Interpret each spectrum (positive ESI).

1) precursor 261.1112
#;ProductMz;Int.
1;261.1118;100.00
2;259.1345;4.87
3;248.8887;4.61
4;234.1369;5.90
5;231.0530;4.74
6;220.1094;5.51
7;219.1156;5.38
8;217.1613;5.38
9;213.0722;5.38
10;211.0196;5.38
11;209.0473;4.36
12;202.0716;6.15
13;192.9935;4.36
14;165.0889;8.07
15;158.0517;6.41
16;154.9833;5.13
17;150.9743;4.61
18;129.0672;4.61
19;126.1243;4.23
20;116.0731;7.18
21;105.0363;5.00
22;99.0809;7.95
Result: Not annotated. tR 198 s.

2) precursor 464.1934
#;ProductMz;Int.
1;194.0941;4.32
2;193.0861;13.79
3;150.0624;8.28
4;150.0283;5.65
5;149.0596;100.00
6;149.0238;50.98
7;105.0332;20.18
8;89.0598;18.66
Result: C23H30NO9+; most likely C23H26O9 as [M+NH4]+. No structure assigned. tR 231 s.
Candidates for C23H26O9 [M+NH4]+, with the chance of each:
  O=C(OCCOCCOC(=O)c1ccccc1C(=O)OCCOCCO)c1ccccc1 (in silico): 23%
  not listed: 77%
Peak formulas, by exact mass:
  m/z 193.0861 C11H13O3+
  m/z 149.0596 C9H9O2+
  m/z 149.0238 C8H5O3+
  m/z 105.0332 C7H5O+
  m/z 89.0598 C4H9O2+

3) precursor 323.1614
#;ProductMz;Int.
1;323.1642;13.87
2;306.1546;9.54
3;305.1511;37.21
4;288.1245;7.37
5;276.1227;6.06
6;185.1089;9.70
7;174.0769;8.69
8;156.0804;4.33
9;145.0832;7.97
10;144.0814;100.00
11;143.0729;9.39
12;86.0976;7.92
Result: C16H23N2O5+; most likely C16H22N2O5 as [M+H]+. No structure assigned. tR 158 s.
Candidates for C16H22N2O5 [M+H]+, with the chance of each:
  OCC1OC(O)C(NCCc2c[nH]c3ccccc23)C(O)C1O (in silico): 12%
  NCCc1cn(C2OC(CO)C(O)C(O)C2O)c2ccccc12: 6%
  OCC1OC(NCCc2c[nH]c3ccccc23)C(O)C(O)C1O (in silico): 4%
  not listed: 78%
Peak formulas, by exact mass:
  m/z 323.1642 C16H23N2O5+ precursor
  m/z 305.1511 C16H21N2O4+ loss of H2O
  m/z 288.1245 C16H18NO4+ loss of H2O + NH3
  m/z 276.1227 C15H18NO4+ loss of CH5NO
  m/z 185.1089 C12H13N2+
  m/z 174.0769 C7H12NO4+
  m/z 156.0804 C11H10N+
  m/z 144.0814 C10H10N+
  m/z 86.0976 C5H12N+

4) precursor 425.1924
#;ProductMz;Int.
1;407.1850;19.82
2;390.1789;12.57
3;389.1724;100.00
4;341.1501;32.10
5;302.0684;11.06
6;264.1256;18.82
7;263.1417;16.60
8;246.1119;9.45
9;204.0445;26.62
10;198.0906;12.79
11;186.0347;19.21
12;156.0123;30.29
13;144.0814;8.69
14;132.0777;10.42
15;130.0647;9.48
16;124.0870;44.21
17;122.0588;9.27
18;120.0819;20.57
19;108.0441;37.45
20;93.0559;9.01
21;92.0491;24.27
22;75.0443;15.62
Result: C20H29N2O8+; most likely C20H28N2O8 as [M+H]+. No structure assigned. tR 164 s.
Candidates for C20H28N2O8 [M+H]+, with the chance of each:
  O=C(CNC(Cc1ccccc1)C(=O)N1CCCC1C(=O)O)C(O)C(O)C(O)CO (in silico): 11%
  O=C(O)C1CCCN1C(=O)C(Cc1ccccc1)NCC1(O)OC(CO)C(O)C1O (in silico): 4%
  not listed: 85%
Peak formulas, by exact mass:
  m/z 407.1850 C20H27N2O7+ loss of H2O
  m/z 390.1789 C20H26N2O6+•
  m/z 389.1724 C20H25N2O6+ loss of 2 H2O
  m/z 341.1501 C19H21N2O4+ loss of CH8O4
  m/z 246.1119 C14H16NO3+
  m/z 198.0906 C13H12NO+
  m/z 144.0814 C10H10N+
  m/z 130.0647 C9H8N+
  m/z 120.0819 C8H10N+
  m/z 108.0441 C6H6NO+
  m/z 93.0559 C3H9O3+
  m/z 92.0491 C6H6N+
  m/z 75.0443 C3H7O2+

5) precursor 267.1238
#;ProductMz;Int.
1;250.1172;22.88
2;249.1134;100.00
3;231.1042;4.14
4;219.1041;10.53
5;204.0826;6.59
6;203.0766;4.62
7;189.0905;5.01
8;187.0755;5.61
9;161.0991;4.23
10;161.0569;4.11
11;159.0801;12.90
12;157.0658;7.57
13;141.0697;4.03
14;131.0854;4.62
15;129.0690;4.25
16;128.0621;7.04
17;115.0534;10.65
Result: C14H19O5+; most likely C14H18O5 as [M+H]+. No structure assigned. tR 173 s.
Peak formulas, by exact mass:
  m/z 249.1134 C14H17O4+ loss of H2O
  m/z 189.0905 C12H13O2+ loss of C2H6O3
  m/z 187.0755 C12H11O2+ loss of C2H8O3
  m/z 159.0801 C11H11O+
  m/z 157.0658 C11H9O+
  m/z 141.0697 C11H9+
  m/z 131.0854 C10H11+
  m/z 129.0690 C10H9+
  m/z 115.0534 C9H7+

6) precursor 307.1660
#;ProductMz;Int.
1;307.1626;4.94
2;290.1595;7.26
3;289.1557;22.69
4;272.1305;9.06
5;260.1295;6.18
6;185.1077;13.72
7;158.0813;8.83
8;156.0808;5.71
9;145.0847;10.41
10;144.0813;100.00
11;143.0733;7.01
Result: C16H23N2O4+; most likely C16H22N2O4 as [M+H]+. No structure assigned. tR 164 s.
Peak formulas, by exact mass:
  m/z 307.1626 C16H23N2O4+ precursor
  m/z 289.1557 C16H21N2O3+ loss of H2O
  m/z 272.1305 C16H18NO3+ loss of H2O + NH3
  m/z 260.1295 C15H18NO3+ loss of CH5NO
  m/z 185.1077 C12H13N2+
  m/z 158.0813 C7H12NO3+
  m/z 156.0808 C11H10N+
  m/z 144.0813 C10H10N+

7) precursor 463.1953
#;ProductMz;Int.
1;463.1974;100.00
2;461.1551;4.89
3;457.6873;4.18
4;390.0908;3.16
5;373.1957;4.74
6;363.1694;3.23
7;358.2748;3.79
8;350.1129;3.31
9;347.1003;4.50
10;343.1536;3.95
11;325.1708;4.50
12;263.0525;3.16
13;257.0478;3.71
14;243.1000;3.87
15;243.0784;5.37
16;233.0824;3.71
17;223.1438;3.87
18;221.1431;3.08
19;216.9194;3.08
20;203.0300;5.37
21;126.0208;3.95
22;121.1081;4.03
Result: Not annotated. tR 244 s.

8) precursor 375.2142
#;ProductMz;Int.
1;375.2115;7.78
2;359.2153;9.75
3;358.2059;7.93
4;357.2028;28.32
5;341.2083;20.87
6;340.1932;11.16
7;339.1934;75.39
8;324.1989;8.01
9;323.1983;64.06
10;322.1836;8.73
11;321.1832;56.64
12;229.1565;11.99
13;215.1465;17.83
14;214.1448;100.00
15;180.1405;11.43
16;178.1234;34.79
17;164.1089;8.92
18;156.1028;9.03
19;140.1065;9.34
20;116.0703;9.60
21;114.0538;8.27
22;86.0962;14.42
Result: Ion formula C17H31N2O7+; adduct and structure open. Possibly formed in the source. tR 159 s.
Peak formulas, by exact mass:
  m/z 375.2115 C17H31N2O7+ precursor
  m/z 357.2028 C17H29N2O6+ loss of H2O
  m/z 339.1934 C17H27N2O5+ loss of 2 H2O
  m/z 321.1832 C17H25N2O4+ loss of 3 H2O
  m/z 229.1565 C11H21N2O3+
  m/z 214.1448 C11H20NO3+
  m/z 178.1234 C11H16NO+
  m/z 156.1028 C8H14NO2+
  m/z 140.1065 C8H14NO+
  m/z 116.0703 C5H10NO2+
  m/z 86.0962 C5H12N+

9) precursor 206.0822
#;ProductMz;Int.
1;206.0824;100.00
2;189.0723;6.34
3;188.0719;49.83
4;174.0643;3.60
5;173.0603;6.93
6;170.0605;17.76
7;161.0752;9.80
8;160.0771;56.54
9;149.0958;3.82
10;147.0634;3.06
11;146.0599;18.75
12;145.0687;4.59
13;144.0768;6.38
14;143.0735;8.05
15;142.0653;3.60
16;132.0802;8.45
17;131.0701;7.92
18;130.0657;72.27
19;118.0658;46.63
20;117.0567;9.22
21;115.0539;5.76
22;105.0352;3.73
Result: Indolelactic acid, C11H11NO3, [M+H]+, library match (level 2). SMILES O=C(O)C(O)Cc1c[nH]c2ccccc12. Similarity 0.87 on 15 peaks. tR 174 s.
Peak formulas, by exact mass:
  m/z 206.0824 C11H12NO3+ precursor
  m/z 188.0719 C11H10NO2+ loss of H2O
  m/z 170.0605 C11H8NO+ loss of 2 H2O
  m/z 160.0771 C10H10NO+ loss of CH2O2
  m/z 146.0599 C9H8NO+ loss of C2H4O2
  m/z 143.0735 C10H9N+•
  m/z 142.0653 C10H8N+ loss of CH2O2 + H2O
  m/z 132.0802 C9H10N+ (*Cc1c[nH]c2ccccc12)
  m/z 130.0657 C9H8N+ indolylmethyl (quinolinium)
  m/z 118.0658 C8H8N+ (*c1c[nH]c2ccccc12)
  m/z 115.0539 C9H7+ loss of C2H5NO3

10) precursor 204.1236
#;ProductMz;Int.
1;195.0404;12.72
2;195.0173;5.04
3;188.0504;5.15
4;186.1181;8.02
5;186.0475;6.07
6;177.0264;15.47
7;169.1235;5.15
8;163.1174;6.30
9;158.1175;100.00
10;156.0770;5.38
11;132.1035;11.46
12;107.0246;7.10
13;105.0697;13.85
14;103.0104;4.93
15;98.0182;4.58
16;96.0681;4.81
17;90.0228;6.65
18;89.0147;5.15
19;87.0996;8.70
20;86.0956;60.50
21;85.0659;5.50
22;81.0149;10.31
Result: Ion formula C9H18NO4+; adduct and structure open. tR 171 s.
Peak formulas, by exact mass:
  m/z 158.1175 C8H16NO2+ loss of CH2O2
  m/z 105.0697 C8H9+ loss of CH9NO4
  m/z 86.0956 C5H12N+
  m/z 85.0659 C5H9O+

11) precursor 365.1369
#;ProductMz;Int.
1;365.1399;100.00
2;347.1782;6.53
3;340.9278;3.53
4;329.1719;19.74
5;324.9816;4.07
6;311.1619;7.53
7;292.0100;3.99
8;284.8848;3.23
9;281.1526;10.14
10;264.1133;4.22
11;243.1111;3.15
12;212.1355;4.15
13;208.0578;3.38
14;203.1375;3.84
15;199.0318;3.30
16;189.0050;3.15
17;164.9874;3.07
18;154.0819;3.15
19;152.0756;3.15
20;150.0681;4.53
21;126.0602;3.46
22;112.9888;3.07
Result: Unknown. tR 82 s.

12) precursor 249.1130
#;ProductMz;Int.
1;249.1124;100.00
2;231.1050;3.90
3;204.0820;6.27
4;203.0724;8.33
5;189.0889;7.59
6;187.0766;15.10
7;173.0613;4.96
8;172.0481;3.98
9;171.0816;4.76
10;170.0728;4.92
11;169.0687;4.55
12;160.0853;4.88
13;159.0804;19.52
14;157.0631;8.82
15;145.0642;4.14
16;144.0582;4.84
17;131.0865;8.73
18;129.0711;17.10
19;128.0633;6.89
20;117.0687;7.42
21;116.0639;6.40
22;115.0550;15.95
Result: Ion formula C14H17O4+; adduct and structure open. tR 173 s.
Peak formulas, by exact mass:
  m/z 249.1124 C14H17O4+ precursor
  m/z 187.0766 C12H11O2+ loss of C2H6O2
  m/z 173.0613 C11H9O2+ loss of C3H8O2
  m/z 171.0816 C12H11O+ loss of C2H6O3
  m/z 170.0728 C12H10O+•
  m/z 159.0804 C11H11O+ loss of C3H6O3
  m/z 145.0642 C10H9O+
  m/z 144.0582 C10H8O+•
  m/z 131.0865 C10H11+
  m/z 129.0711 C10H9+
  m/z 128.0633 C10H8+•
  m/z 115.0550 C9H7+

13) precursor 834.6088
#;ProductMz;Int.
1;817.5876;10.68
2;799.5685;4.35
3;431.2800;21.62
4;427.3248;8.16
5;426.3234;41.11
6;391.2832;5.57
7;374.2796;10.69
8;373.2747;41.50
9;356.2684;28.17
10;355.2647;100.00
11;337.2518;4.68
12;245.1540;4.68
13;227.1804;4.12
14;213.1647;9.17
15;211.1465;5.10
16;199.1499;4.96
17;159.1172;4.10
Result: Ion formula C48H84NO10+; adduct and structure open. Likely class: Steroids and steroid derivatives. tR 234 s.
Peak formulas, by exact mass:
  m/z 817.5876 C48H81O10+ loss of NH3
  m/z 799.5685 C48H79O9+ loss of H2O + NH3
  m/z 431.2800 C26H39O5+
  m/z 426.3234 C24H44NO5+
  m/z 391.2832 C24H39O4+
  m/z 373.2747 C24H37O3+
  m/z 355.2647 C24H35O2+
  m/z 337.2518 C24H33O+
  m/z 245.1540 C16H21O2+
  m/z 227.1804 C17H23+
  m/z 213.1647 C16H21+
  m/z 199.1499 C15H19+
  m/z 159.1172 C12H15+

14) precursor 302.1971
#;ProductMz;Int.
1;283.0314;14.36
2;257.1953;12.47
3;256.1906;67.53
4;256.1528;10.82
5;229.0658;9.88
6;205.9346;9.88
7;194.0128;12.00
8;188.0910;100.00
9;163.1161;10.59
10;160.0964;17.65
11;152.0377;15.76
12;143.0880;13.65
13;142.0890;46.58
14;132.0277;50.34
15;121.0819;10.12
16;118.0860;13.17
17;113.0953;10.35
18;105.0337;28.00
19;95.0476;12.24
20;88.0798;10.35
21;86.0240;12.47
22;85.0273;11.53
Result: Ion formula C15H28NO5+; adduct and structure open. tR 184 s.
Peak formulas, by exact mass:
  m/z 256.1906 C14H26NO3+ loss of CH2O2
  m/z 188.0910 C8H14NO4+
  m/z 160.0964 C7H14NO3+
  m/z 118.0860 C5H12NO2+
  m/z 113.0953 C7H13O+
  m/z 105.0337 C7H5O+
  m/z 86.0240 C3H4NO2+

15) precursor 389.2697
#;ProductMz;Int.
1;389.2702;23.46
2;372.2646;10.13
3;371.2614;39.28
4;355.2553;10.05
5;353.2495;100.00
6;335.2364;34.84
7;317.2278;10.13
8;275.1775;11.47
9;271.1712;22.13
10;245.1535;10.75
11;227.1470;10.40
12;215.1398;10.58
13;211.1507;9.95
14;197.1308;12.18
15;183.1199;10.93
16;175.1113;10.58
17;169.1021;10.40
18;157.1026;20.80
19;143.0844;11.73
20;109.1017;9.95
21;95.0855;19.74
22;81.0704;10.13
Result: Ion formula C24H37O4+; adduct and structure open. tR 218 s.
Peak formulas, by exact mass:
  m/z 389.2702 C24H37O4+ precursor
  m/z 371.2614 C24H35O3+ loss of H2O
  m/z 353.2495 C24H33O2+ loss of 2 H2O
  m/z 335.2364 C24H31O+ loss of 3 H2O
  m/z 317.2278 C24H29+ loss of H8O4
  m/z 271.1712 C18H23O2+
  m/z 245.1535 C16H21O2+
  m/z 175.1113 C12H15O+
  m/z 169.1021 C13H13+
  m/z 157.1026 C12H13+
  m/z 109.1017 C8H13+
  m/z 95.0855 C7H11+
  m/z 81.0704 C6H9+

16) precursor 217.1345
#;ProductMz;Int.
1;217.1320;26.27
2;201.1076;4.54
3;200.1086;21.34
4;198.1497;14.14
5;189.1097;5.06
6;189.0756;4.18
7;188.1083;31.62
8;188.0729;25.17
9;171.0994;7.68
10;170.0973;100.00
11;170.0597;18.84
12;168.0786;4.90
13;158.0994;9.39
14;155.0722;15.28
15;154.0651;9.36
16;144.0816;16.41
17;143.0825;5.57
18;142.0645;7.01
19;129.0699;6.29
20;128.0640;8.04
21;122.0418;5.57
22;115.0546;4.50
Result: C13H17N2O+; most likely C13H16N2O as [M+H]+. No structure assigned. tR 164 s.
Peak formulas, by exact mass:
  m/z 217.1320 C13H17N2O+ precursor
  m/z 200.1086 C13H14NO+ loss of NH3
  m/z 188.1083 C12H14NO+ loss of CH3N
  m/z 170.0973 C12H12N+ loss of CH5NO
  m/z 155.0722 C11H9N+•
  m/z 154.0651 C11H8N+ loss of C2H9NO
  m/z 144.0816 C10H10N+ loss of C3H7NO
  m/z 142.0645 C10H8N+ loss of C3H9NO
  m/z 129.0699 C10H9+ loss of C3H8N2O
  m/z 115.0546 C9H7+

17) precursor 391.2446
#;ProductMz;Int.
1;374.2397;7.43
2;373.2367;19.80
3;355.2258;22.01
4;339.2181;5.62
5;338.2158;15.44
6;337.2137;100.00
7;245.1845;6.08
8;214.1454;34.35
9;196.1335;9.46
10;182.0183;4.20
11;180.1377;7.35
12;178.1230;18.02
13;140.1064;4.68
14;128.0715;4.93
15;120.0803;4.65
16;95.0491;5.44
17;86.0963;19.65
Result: C18H35N2O7+; most likely C18H34N2O7 as [M+H]+. No structure assigned. Likely class: Carboxylic acids and derivatives. tR 165 s.
Peak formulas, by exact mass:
  m/z 373.2367 C18H33N2O6+ loss of H2O
  m/z 355.2258 C18H31N2O5+ loss of 2 H2O
  m/z 337.2137 C18H29N2O4+ loss of 3 H2O
  m/z 214.1454 C11H20NO3+
  m/z 196.1335 C11H18NO2+
  m/z 180.1377 C11H18NO+
  m/z 178.1230 C11H16NO+
  m/z 140.1064 C8H14NO+
  m/z 128.0715 C6H10NO2+
  m/z 120.0803 C8H10N+
  m/z 95.0491 C6H7O+
  m/z 86.0963 C5H12N+

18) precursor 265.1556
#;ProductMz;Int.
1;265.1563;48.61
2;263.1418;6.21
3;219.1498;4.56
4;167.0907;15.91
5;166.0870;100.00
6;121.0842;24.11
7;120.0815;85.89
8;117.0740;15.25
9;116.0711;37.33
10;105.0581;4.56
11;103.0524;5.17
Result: C14H21N2O3+; most likely C14H20N2O3 as [M+H]+. No structure assigned. Likely class: Carboxylic acids and derivatives. tR 161 s.
Candidates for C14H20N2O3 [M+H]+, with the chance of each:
  Valylphenylalanine, CC(C)C(N)C(=O)NC(Cc1ccccc1)C(=O)O: 30%
  not listed: 70%
Peak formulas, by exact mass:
  m/z 265.1563 C14H21N2O3+ precursor
  m/z 219.1498 C13H19N2O+ loss of CH2O2
  m/z 166.0870 C9H12NO2+ loss of C5H9NO
  m/z 120.0815 C8H10N+
  m/z 116.0711 C5H10NO2+

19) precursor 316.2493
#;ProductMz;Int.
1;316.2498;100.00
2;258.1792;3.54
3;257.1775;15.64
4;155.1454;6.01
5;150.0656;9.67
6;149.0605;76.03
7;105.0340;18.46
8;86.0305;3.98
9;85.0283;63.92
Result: Lipid: CAR 10:0 (C17H33NO4, [M+H]+). tR 214 s.
Peak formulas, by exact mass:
  m/z 316.2498 C17H34NO4+ precursor
  m/z 149.0605 C9H9O2+
  m/z 105.0340 C7H5O+
  m/z 85.0283 C4H5O2+

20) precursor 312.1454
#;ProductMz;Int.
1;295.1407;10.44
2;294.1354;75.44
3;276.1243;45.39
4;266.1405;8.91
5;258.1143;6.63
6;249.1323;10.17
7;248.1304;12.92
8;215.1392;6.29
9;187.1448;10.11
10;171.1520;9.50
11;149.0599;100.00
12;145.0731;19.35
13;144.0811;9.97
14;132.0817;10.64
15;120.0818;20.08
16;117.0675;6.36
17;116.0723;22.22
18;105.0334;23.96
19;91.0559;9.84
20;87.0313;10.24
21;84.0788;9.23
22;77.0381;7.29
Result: C15H22NO6+; most likely C15H21NO6 as [M+H]+. No structure assigned. tR 156 s.
Peak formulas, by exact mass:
  m/z 294.1354 C15H20NO5+ loss of H2O
  m/z 276.1243 C15H18NO4+ loss of 2 H2O
  m/z 266.1405 C14H20NO4+ loss of CH2O2
  m/z 258.1143 C15H16NO3+ loss of 3 H2O
  m/z 248.1304 C14H18NO3+ loss of CH2O2 + H2O
  m/z 149.0599 C9H9O2+
  m/z 144.0811 C10H10N+
  m/z 132.0817 C9H10N+
  m/z 120.0818 C8H10N+
  m/z 105.0334 C7H5O+
  m/z 77.0381 C6H5+

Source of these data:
Source: Homo sapiens
Mass spectrometer: maXis
Preparation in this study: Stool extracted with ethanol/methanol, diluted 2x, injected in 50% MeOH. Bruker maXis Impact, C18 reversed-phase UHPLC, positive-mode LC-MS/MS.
Clinical group: vaginal birth
Material: stool
Extract: 90% EtOH
Treatment: antibiotic use within <1 week
Data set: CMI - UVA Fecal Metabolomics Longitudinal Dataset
